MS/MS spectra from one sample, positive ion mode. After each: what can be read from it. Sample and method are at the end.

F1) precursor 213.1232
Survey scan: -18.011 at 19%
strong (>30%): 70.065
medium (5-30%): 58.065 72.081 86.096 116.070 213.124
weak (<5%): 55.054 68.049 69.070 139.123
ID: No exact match. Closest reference: Pro-ile, CCC(C)C(NC(=O)C1CCCN1)C(=O)O ([M+H]+ 229.1547), shifted by -16.0313 (-CH4). 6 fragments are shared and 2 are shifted. So [M+H]+ of C10H16N2O3. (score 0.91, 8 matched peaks). Observed at 5.9 min. Collision energy 50.
Annotated peaks: 55.054 = C4H7+; 68.049 = C4H6N+; 69.070 = C5H9+; 70.065 = C4H8N+; 72.081 = C4H10N+; 86.096 = C5H12N+; 116.070 = C5H10NO2+; 213.124 = C10H17N2O3+ (precursor)

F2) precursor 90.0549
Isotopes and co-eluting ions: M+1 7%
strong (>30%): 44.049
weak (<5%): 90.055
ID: Ion formula C3H8NO2+; adduct and structure open. Possibly formed in the source. Confidence 1.00. Observed at 5.9 min. Collision energy 50.
Annotated peaks: 44.049 = C2H6N+; 90.055 = C3H8NO2+ (precursor)

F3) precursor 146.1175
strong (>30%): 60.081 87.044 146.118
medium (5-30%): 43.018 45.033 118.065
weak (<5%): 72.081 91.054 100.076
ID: Ion formula C7H16NO2+; adduct and structure open. Confidence 1.00. Observed at 5.9 min. Collision energy 50.
Annotated peaks: 43.018 = C2H3O+; 45.033 = C2H5O+; 60.081 = C3H10N+; 87.044 = C4H7O2+; 146.118 = C7H16NO2+ (precursor)

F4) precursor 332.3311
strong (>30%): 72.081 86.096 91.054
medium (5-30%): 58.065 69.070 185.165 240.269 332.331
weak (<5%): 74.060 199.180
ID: Likely formula C23H42N ([M]+, ion C23H42N+). Likely class: Benzene and substituted derivatives. Confidence 0.98. Observed at 5.9 min. Collision energy 50.
Annotated peaks: 58.065 = C3H8N+; 69.070 = C5H9+; 72.081 = C4H10N+; 86.096 = C5H12N+; 91.054 = C7H7+; 240.269 = C16H34N+; 332.331 = C23H42N+ (precursor)
Candidates for C23H42N [M]+, with the chance of each: benzyl-dodecyl-diethylazanium, CCCCCCCCCCCC[N+](CC)(CC)Cc1ccccc1: 17%; Benzyl-dimethyl-tetradecylammonium, CCCCCCCCCCCCCC[N+](C)(C)Cc1ccccc1: 7%; none of these: 76%

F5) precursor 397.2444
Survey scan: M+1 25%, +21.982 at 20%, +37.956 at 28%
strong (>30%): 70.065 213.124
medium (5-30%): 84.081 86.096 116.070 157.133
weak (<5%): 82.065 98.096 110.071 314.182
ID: Likely formula C19H32N4O5 ([M+H]+, ion C19H33N4O5+). Likely class: Polypeptides. Confidence 0.98. Observed at 5.9 min. Collision energy 50.
Annotated peaks: 70.065 = C4H8N+; 84.081 = C5H10N+; 86.096 = C5H12N+; 116.070 = C5H10NO2+; 157.133 = C8H17N2O+; 213.124 = C10H17N2O3+
Candidates for C19H32N4O5 [M+H]+, with the chance of each: CC(C)CC(N)C(=O)NC(C)C(=O)N1CCCC1C(=O)N1CCCC1C(=O)O (in silico): 5%; CC(C)CC(NC(=O)C(C)N)C(=O)N1CCCC1C(=O)N1CCCC1C(=O)O (in silico): 4%; CCC(C)C(NC(=O)C(C)N)C(=O)N1CCCC1C(=O)N1CCCC1C(=O)O (in silico): 4%; CCC(C)C(N)C(=O)NC(C)C(=O)N1CCCC1C(=O)N1CCCC1C(=O)O (in silico): 3%; none of these: 84%

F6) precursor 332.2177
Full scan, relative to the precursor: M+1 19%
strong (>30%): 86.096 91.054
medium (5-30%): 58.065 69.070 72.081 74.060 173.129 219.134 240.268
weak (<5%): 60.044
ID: Likely formula C15H29N3O5 ([M+H]+, ion C15H30N3O5+). Confidence 0.99. Observed at 5.9 min. Collision energy 50.
Annotated peaks: 58.065 = C3H8N+; 60.044 = C2H6NO+; 69.070 = C5H9+; 72.081 = C4H10N+; 74.060 = C3H8NO+; 86.096 = C5H12N+; 91.054 = C7H7+; 173.129 = C8H17N2O2+; 219.134 = C9H19N2O4+
Candidates for C15H29N3O5 [M+H]+, with the chance of each: Ile-Thr-Val, CCC(C)C(N)C(=O)NC(C(=O)NC(C(=O)O)C(C)C)C(C)O: 50%; Leu-Thr-Val, CC(C)CC(N)C(=O)NC(C(=O)NC(C(=O)O)C(C)C)C(C)O: 8%; none of these: 42%

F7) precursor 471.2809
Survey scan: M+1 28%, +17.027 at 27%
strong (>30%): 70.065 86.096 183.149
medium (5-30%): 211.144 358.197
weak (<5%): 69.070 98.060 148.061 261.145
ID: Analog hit: diprotin A | CCC(C)C(N)C(=O)N1CCCC1C(=O)NC(C(=O)O)C(C)CC | [M+H]+ | delta +129.0426 | +C5H7NO3. (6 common, 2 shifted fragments) That gives C22H38N4O7 ([M+H]+). The link is tentative. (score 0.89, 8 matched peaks). Observed at 5.9 min. Collision energy 50.
Annotated peaks: 69.070 = C5H9+; 70.065 = C4H8N+; 86.096 = C5H12N+; 98.060 = C5H8NO+; 183.149 = C10H19N2O+; 211.144 = C11H19N2O2+; 261.145 = C11H21N2O5+; 358.197 = C16H28N3O6+

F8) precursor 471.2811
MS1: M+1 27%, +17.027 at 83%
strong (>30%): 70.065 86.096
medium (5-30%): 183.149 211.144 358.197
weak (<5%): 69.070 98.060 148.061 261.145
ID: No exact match. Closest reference: diprotin A, CCC(C)C(N)C(=O)N1CCCC1C(=O)NC(C(=O)O)C(C)CC ([M+H]+ 342.2387), shifted by +129.0426 (+C5H7NO3). 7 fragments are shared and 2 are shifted. That gives C22H38N4O7 ([M+H]+). The formula is firmer than the structure. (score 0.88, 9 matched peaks). Observed at 6.0 min. Collision energy 50.
Annotated peaks: 69.070 = C5H9+; 70.065 = C4H8N+; 86.096 = C5H12N+; 98.060 = C5H8NO+; 183.149 = C10H19N2O+; 211.144 = C11H19N2O2+; 261.145 = C11H21N2O5+; 358.197 = C16H28N3O6+

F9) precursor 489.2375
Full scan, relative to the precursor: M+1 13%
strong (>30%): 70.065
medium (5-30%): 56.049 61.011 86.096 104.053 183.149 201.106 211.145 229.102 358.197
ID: Likely formula C21H36N4O7S ([M+H]+, ion C21H37N4O7S+). Likely class: Polypeptides. Confidence 0.97. Observed at 5.9 min. Collision energy 50.
Annotated peaks: 56.049 = C3H6N+; 61.011 = C2H5S+; 70.065 = C4H8N+; 86.096 = C5H12N+; 104.053 = C4H10NS+; 183.149 = C10H19N2O+; 201.106 = C9H17N2OS+; 211.145 = C11H19N2O2+; 229.102 = C6H17N2O7+; 358.197 = C16H28N3O6+
Candidates for C21H36N4O7S [M+H]+, with the chance of each: CCC(C)C(NC(=O)C1CCCN1C(=O)C(N)CCSC)C(=O)NC(CCC(=O)O)C(=O)O (in silico): 15%; none of these: 85%

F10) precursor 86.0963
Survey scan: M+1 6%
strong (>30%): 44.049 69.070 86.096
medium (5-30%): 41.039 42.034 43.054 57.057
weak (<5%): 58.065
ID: Ion formula C5H12N+; adduct and structure open. Confidence 1.00. Observed at 5.9 min. Collision energy 50.
Annotated peaks: 41.039 = C3H5+; 42.034 = C2H4N+; 43.054 = C3H7+; 44.049 = C2H6N+; 69.070 = C5H9+; 86.096 = C5H12N+ (precursor)

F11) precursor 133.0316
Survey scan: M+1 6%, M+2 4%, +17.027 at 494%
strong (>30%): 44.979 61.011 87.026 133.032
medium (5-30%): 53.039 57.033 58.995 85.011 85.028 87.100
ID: Ion formula C5H9O2S+; adduct and structure open. Confidence 1.00. Observed at 6.0 min. Collision energy 50.
Annotated peaks: 44.979 = CHS+; 53.039 = C4H5+; 57.033 = C3H5O+; 58.995 = C2H3S+; 61.011 = C2H5S+; 85.011 = C4H5S+; 85.028 = C4H5O2+; 87.026 = C4H7S+; 133.032 = C5H9O2S+ (precursor)

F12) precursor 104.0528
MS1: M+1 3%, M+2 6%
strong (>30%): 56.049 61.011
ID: Ion formula C4H10NS+; adduct and structure open. Possibly formed in the source. Confidence 1.00. Observed at 6.0 min. Collision energy 50.
Annotated peaks: 56.049 = C3H6N+; 61.011 = C2H5S+

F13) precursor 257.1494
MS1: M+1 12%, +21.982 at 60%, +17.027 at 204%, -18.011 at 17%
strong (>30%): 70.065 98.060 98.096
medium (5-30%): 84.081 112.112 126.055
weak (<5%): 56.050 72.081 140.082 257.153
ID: Likely formula C12H20N2O4 ([M+H]+, ion C12H21N2O4+). Likely class: Carboxylic acids and derivatives. Confidence 0.76. Observed at 6.0 min. Collision energy 50.
Annotated peaks: 70.065 = C4H8N+; 72.081 = C4H10N+; 84.081 = C5H10N+; 98.060 = C5H8NO+; 98.096 = C6H12N+; 112.112 = C7H14N+; 126.055 = C6H8NO2+; 257.153 = C12H21N2O4+ (precursor)
Candidates for C12H20N2O4 [M+H]+, with the chance of each: CCC(C)C(NC(=O)CN1CCCC1=O)C(=O)O: 10%; CC(C)CC(NC(=O)C1CCCN1C=O)C(=O)O (in silico): 6%; CCC(C)C(NC(=O)C1CCCN1C=O)C(=O)O (in silico): 5%; CC(C)CC(NC(=O)CN1CCCC1=O)C(=O)O: 3%; none of these: 76%

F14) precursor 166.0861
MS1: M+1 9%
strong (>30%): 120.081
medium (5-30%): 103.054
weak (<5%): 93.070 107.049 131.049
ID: [M+H]+ of Phenylalanine (C9H11NO2); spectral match. NC(Cc1ccccc1)C(=O)O. (Organic acids and derivatives > Carboxylic acids and derivatives). Observed at 6.0 min. Collision energy 50.
Annotated peaks: 93.070 = C7H9+; 103.054 = C8H7+; 107.049 = C7H7O+; 120.081 = C8H10N+; 131.049 = C9H7O+

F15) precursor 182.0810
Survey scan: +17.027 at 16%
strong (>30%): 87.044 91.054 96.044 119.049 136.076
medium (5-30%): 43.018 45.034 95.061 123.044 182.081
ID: Likely formula C9H11NO3 ([M+H]+, ion C9H12NO3+). Likely class: Carboxylic acids and derivatives. Confidence 0.98. Observed at 5.9 min. Collision energy 50.
Annotated peaks: 43.018 = C2H3O+; 45.034 = C2H5O+; 87.044 = C4H7O2+; 91.054 = C7H7+; 96.044 = C5H6NO+; 119.049 = C8H7O+; 123.044 = C7H7O2+; 136.076 = C8H10NO+; 182.081 = C9H12NO3+ (precursor)
Candidates for C9H11NO3 [M+H]+, with the chance of each: Tyrosine, NC(Cc1ccc(O)cc1)C(=O)O: 19%; o-Tyrosine, NC(Cc1ccccc1O)C(=O)O: 5%; none of these: 76%

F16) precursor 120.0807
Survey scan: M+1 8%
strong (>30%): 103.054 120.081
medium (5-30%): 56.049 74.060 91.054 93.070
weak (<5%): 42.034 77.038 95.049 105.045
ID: Ion formula C8H10N+; adduct and structure open. Possibly formed in the source. Confidence 1.00. May be an in-source fragment of F14. Observed at 6.0 min. Collision energy 50.
Annotated peaks: 56.049 = C3H6N+; 77.038 = C6H5+; 91.054 = C7H7+; 93.070 = C7H9+; 103.054 = C8H7+; 120.081 = C8H10N+ (precursor)

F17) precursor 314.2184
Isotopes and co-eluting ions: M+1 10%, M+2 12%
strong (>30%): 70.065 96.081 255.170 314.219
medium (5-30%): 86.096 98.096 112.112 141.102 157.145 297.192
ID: Best ion formula, uncertain: C14H28N5O3+. Confidence 0.87. Observed at 5.9 min. Collision energy 50.
Annotated peaks: 70.065 = C4H8N+; 86.096 = C5H12N+; 96.081 = C6H10N+; 98.096 = C6H12N+; 112.112 = C7H14N+; 141.102 = C7H13N2O+; 157.145 = C7H17N4+; 255.170 = C13H23N2O3+; 297.192 = C14H25N4O3+; 314.219 = C14H28N5O3+ (precursor)

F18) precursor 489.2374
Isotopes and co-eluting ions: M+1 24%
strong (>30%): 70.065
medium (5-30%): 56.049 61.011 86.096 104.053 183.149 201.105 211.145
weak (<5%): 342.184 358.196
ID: Likely formula C21H36N4O7S ([M+H]+, ion C21H37N4O7S+). Likely class: Polypeptides. Confidence 0.97. Observed at 6.0 min. Collision energy 50.
Annotated peaks: 56.049 = C3H6N+; 61.011 = C2H5S+; 70.065 = C4H8N+; 86.096 = C5H12N+; 104.053 = C4H10NS+; 183.149 = C10H19N2O+; 201.105 = C9H17N2OS+; 211.145 = C11H19N2O2+; 358.196 = C16H28N3O6+
Candidates for C21H36N4O7S [M+H]+, with the chance of each: CCC(C)C(NC(=O)C1CCCN1C(=O)C(N)CCSC)C(=O)NC(CCC(=O)O)C(=O)O (in silico): 15%; none of these: 85%

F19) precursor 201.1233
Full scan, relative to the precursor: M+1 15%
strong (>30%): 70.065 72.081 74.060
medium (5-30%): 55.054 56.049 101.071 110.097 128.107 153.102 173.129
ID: Ion formula C9H17N2O3+; adduct and structure open. Confidence 1.00. Observed at 6.0 min. Collision energy 50.
Annotated peaks: 55.054 = C4H7+; 56.049 = C3H6N+; 70.065 = C4H8N+; 72.081 = C4H10N+; 74.060 = C3H8NO+; 101.071 = C4H9N2O+; 110.097 = C7H12N+; 128.107 = C7H14NO+; 153.102 = C8H13N2O+; 173.129 = C8H17N2O2+

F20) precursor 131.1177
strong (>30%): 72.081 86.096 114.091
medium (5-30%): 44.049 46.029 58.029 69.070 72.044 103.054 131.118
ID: Likely formula C6H14N2O ([M+H]+, ion C6H15N2O+). Likely class: Carboxylic acids and derivatives. Confidence 0.98. Observed at 5.9 min. Collision energy 50.
Annotated peaks: 44.049 = C2H6N+; 46.029 = CH4NO+; 58.029 = C2H4NO+; 69.070 = C5H9+; 72.044 = C3H6NO+; 72.081 = C4H10N+; 86.096 = C5H12N+; 114.091 = C6H12NO+; 131.118 = C6H15N2O+ (precursor)
Candidates for C6H14N2O [M+H]+, with the chance of each: N-acetylputrescine, CC(=O)NCCCCN: 12%; N-(5-aminopentyl)formamide, NCCCCCNC=O: 4%; none of these: 84%

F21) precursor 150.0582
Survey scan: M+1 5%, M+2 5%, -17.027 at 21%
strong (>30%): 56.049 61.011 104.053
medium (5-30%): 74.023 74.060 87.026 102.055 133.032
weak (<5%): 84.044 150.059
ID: Putatively Methionine (C5H11NO2S, [M+H]+): CSCCC(N)C(=O)O. (Organic acids and derivatives / Carboxylic acids and derivatives). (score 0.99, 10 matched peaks). Observed at 5.9 min. Collision energy 50.
Annotated peaks: 56.049 = C3H6N+; 61.011 = C2H5S+; 74.023 = C2H4NO2+; 74.060 = C3H8NO+; 84.044 = C4H6NO+; 87.026 = C4H7S+; 102.055 = C4H8NO2+; 104.053 = C4H10NS+; 133.032 = C5H9O2S+; 150.059 = C5H12NO2S+ (precursor)

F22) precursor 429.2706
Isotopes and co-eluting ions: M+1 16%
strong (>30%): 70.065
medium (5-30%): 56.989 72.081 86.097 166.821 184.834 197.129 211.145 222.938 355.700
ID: Likely formula C20H36N4O6 ([M+H]+, ion C20H37N4O6+). Likely class: Polypeptides. Confidence 0.93. Observed at 5.9 min. Collision energy 50.
Annotated peaks: 70.065 = C4H8N+; 72.081 = C4H10N+; 86.097 = C5H12N+; 197.129 = C10H17N2O2+

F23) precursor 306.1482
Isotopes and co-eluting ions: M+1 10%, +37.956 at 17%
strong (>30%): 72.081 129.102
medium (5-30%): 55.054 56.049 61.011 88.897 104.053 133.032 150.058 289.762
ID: Likely formula C12H23N3O4S ([M+H]+, ion C12H24N3O4S+). Likely class: Carboxylic acids and derivatives. Confidence 0.98. Observed at 6.0 min. Collision energy 50.
Annotated peaks: 55.054 = C4H7+; 56.049 = C3H6N+; 61.011 = C2H5S+; 72.081 = C4H10N+; 104.053 = C4H10NS+; 129.102 = C6H13N2O+; 133.032 = C5H9O2S+; 150.058 = C5H12NO2S+
Candidates for C12H23N3O4S [M+H]+, with the chance of each: Val-Gly-Met, CSCCC(NC(=O)CNC(=O)C(N)C(C)C)C(=O)O: 23%; Gly-Val-Met, CSCCC(NC(=O)C(NC(=O)CN)C(C)C)C(=O)O: 10%; none of these: 67%

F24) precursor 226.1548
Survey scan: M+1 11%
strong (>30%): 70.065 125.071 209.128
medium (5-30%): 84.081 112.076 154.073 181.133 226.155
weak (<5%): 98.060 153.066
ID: Likely formula C11H19N3O2 ([M+H]+, ion C11H20N3O2+). Likely class: Carboxylic acids and derivatives. Confidence 0.83. Observed at 5.9 min. Collision energy 50.
Annotated peaks: 70.065 = C4H8N+; 84.081 = C5H10N+; 112.076 = C6H10NO+; 125.071 = C6H9N2O+; 153.066 = C7H9N2O2+; 154.073 = C7H10N2O2+•; 181.133 = C10H17N2O+; 209.128 = C11H17N2O2+; 226.155 = C11H20N3O2+ (precursor)
Candidates for C11H19N3O2 [M+H]+, with the chance of each: NCCCCC1NC(=O)C2CCCN2C1=O: 30%; none of these: 70%

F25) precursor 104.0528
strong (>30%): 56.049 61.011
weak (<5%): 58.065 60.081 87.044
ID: Ion formula C4H10NS+; adduct and structure open. Possibly formed in the source. Confidence 1.00. Observed at 5.9 min. Collision energy 50.
Annotated peaks: 56.049 = C3H6N+; 61.011 = C2H5S+

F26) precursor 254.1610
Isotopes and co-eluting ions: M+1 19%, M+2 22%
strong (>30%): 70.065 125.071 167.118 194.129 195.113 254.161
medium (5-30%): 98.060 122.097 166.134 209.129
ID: Ion formula C11H20N5O2+; adduct and structure open. Likely class: Carboxylic acids and derivatives. Confidence 1.00. Observed at 5.9 min. Collision energy 50.
Annotated peaks: 70.065 = C4H8N+; 98.060 = C5H8NO+; 122.097 = C8H12N+; 125.071 = C6H9N2O+; 166.134 = C9H16N3+; 167.118 = C9H15N2O+; 194.129 = C10H16N3O+; 195.113 = C10H15N2O2+; 254.161 = C11H20N5O2+ (precursor)

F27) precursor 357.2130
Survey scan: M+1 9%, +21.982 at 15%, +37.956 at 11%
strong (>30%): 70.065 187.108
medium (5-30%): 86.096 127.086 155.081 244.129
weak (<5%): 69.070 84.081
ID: Likely formula C16H28N4O5 ([M+H]+, ion C16H29N4O5+). Likely class: Polypeptides. Confidence 1.00. Observed at 5.9 min. Collision energy 50.
Annotated peaks: 70.065 = C4H8N+; 86.096 = C5H12N+; 127.086 = C6H11N2O+; 155.081 = C7H11N2O2+; 187.108 = C8H15N2O3+; 244.129 = C10H18N3O4+
Candidates for C16H28N4O5 [M+H]+, with the chance of each: CCC(C)C(N)C(=O)NCC(=O)N1CCCC1C(=O)NC(C)C(=O)O (in silico): 20%; none of these: 80%

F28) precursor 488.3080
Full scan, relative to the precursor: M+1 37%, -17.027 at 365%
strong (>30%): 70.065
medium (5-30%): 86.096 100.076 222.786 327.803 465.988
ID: Ion formula C22H42N5O7+; adduct and structure open. This ion alone may not settle the call. Confidence 0.97. Observed at 5.9 min. Collision energy 50.
Annotated peaks: 70.065 = C4H8N+; 86.096 = C5H12N+; 100.076 = C5H10NO+

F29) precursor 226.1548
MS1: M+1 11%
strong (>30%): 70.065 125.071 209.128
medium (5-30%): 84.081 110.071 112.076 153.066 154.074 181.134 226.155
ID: Likely formula C11H19N3O2 ([M+H]+, ion C11H20N3O2+). Likely class: Carboxylic acids and derivatives. Confidence 0.83. Observed at 6.0 min. Collision energy 50.
Annotated peaks: 70.065 = C4H8N+; 84.081 = C5H10N+; 110.071 = C5H8N3+; 112.076 = C6H10NO+; 125.071 = C6H9N2O+; 153.066 = C7H9N2O2+; 154.074 = C7H10N2O2+•; 181.134 = C10H17N2O+; 209.128 = C11H17N2O2+; 226.155 = C11H20N3O2+ (precursor)
Candidates for C11H19N3O2 [M+H]+, with the chance of each: NCCCCC1NC(=O)C2CCCN2C1=O: 30%; none of these: 70%

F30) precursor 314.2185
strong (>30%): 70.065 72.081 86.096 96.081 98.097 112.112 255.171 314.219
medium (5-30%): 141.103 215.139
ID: Best ion formula, uncertain: C14H28N5O3+. Confidence 0.76. Observed at 6.0 min. Collision energy 50.
Annotated peaks: 70.065 = C4H8N+; 72.081 = C4H10N+; 86.096 = C5H12N+; 96.081 = C6H10N+; 98.097 = C6H12N+; 112.112 = C7H14N+; 141.103 = C7H13N2O+; 215.139 = C10H19N2O3+; 255.171 = C13H23N2O3+; 314.219 = C14H28N5O3+ (precursor)

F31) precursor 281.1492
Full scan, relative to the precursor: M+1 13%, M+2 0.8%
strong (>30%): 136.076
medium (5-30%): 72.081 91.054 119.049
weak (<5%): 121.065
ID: Tyrosyl-Valine, C14H20N2O4, [M+H]+, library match (level 2). SMILES CC(C)C(NC(=O)C(N)Cc1ccc(O)cc1)C(=O)O Isomers are not excluded. Class: Organic acids and derivatives / Carboxylic acids and derivatives. Observed at 6.0 min. Collision energy 50.
Annotated peaks: 72.081 = C4H10N+ valine immonium; 91.054 = C7H7+ benzyl/tropylium; 119.049 = C8H7O+; 121.065 = C8H9O+; 136.076 = C8H10NO+ tyrosine immonium

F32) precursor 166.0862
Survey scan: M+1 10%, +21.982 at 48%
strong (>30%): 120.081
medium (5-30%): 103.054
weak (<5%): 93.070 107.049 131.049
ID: Phenylalanine, C9H11NO2, [M+H]+, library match (level 2). SMILES c1cccc(CC(N)C(=O)O)c1. Belongs to Organic acids and derivatives > Carboxylic acids and derivatives. Observed at 5.9 min. Collision energy 50.
Annotated peaks: 93.070 = C7H9+; 103.054 = C8H7+; 107.049 = C7H7O+; 120.081 = C8H10N+; 131.049 = C9H7O+

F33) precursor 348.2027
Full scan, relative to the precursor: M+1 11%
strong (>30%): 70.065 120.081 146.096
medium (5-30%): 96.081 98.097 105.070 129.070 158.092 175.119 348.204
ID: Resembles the [M+H]+ spectrum of 2-(2-amino-3-phenylpropanamido)-5-carbamimidamidopentanoic acid (NC(N)=NCCCC(NC(=O)C(N)Cc1ccccc1)C(=O)O, m/z 322.1874); the precursor differs by +C2H2. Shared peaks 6, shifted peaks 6. Formula C17H25N5O3, [M+H]+. Treat the relationship as a lead only. Observed at 5.9 min. Collision energy 50.
Annotated peaks: 70.065 = C4H8N+; 96.081 = C6H10N+; 98.097 = C6H12N+; 120.081 = C8H10N+; 129.070 = C10H9+; 146.096 = C10H12N+; 158.092 = C6H12N3O2+; 175.119 = C6H15N4O2+; 348.204 = C17H26N5O3+ (precursor)

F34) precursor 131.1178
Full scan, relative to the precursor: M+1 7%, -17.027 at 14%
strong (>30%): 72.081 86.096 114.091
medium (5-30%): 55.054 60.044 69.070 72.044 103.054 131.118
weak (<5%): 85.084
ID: Likely formula C6H14N2O ([M+H]+, ion C6H15N2O+). Likely class: Carboxylic acids and derivatives. Confidence 0.98. Observed at 6.0 min. Collision energy 50.
Annotated peaks: 55.054 = C4H7+; 60.044 = C2H6NO+; 69.070 = C5H9+; 72.044 = C3H6NO+; 72.081 = C4H10N+; 86.096 = C5H12N+; 114.091 = C6H12NO+; 131.118 = C6H15N2O+ (precursor)
Candidates for C6H14N2O [M+H]+, with the chance of each: N-acetylputrescine, CC(=O)NCCCCN: 12%; N-(5-aminopentyl)formamide, NCCCCCNC=O: 4%; none of these: 84%

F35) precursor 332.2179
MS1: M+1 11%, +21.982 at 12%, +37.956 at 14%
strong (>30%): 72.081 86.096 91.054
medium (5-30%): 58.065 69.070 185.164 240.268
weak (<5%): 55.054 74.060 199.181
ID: Likely formula C15H29N3O5 ([M+H]+, ion C15H30N3O5+). Confidence 0.97. Observed at 6.0 min. Collision energy 50.
Annotated peaks: 58.065 = C3H8N+; 69.070 = C5H9+; 72.081 = C4H10N+; 86.096 = C5H12N+; 91.054 = C7H7+; 185.164 = C10H21N2O+
Candidates for C15H29N3O5 [M+H]+, with the chance of each: Ile-Thr-Val, CCC(C)C(N)C(=O)NC(C(=O)NC(C(=O)O)C(C)C)C(C)O: 50%; Leu-Thr-Val, CC(C)CC(N)C(=O)NC(C(=O)NC(C(=O)O)C(C)C)C(C)O: 8%; none of these: 42%

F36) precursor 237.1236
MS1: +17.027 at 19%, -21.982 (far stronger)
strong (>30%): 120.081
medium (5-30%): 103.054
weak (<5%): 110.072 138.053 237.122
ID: Likely formula C12H16N2O3 ([M+H]+, ion C12H17N2O3+). Likely class: Carboxylic acids and derivatives. Confidence 0.97. Observed at 5.9 min. Collision energy 50.
Annotated peaks: 103.054 = C8H7+; 120.081 = C8H10N+; 237.122 = C12H17N2O3+ (precursor)
Candidates for C12H16N2O3 [M+H]+, with the chance of each: 2-(ethylcarbamoylamino)-3-phenylpropanoic acid, CCNC(=O)NC(Cc1ccccc1)C(=O)O: 14%; Ala-phe, CC(N)C(=O)NC(Cc1ccccc1)C(=O)O: 11%; beta-Ala-Phe, NCCC(=O)NC(Cc1ccccc1)C(=O)O: 5%; none of these: 70%

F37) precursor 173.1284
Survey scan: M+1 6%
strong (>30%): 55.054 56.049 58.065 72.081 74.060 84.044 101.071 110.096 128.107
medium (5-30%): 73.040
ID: Ion formula C8H17N2O2+; adduct and structure open. Confidence 0.99. Observed at 5.9 min. Collision energy 50.
Annotated peaks: 55.054 = C4H7+; 56.049 = C3H6N+; 58.065 = C3H8N+; 72.081 = C4H10N+; 73.040 = C2H5N2O+; 74.060 = C3H8NO+; 84.044 = C4H6NO+; 101.071 = C4H9N2O+; 110.096 = C7H12N+; 128.107 = C7H14NO+

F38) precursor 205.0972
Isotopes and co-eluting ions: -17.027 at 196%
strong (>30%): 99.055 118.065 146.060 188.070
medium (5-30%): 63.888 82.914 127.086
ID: Likely formula C11H12N2O2 ([M+H]+, ion C11H13N2O2+). Confidence 0.74. Observed at 6.0 min. Collision energy 50.
Annotated peaks: 99.055 = C4H7N2O+; 118.065 = C8H8N+; 146.060 = C9H8NO+; 188.070 = C11H10NO2+
Candidates for C11H12N2O2 [M+H]+, with the chance of each: Tryptophan, NC(Cc1c[nH]c2ccccc12)C(=O)O: 32%; none of these: 68%

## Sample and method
Acquired on: Thermo Orbitrap Exploris 240
Run type: pooled QC
Sample: material: Bacterial cells
Data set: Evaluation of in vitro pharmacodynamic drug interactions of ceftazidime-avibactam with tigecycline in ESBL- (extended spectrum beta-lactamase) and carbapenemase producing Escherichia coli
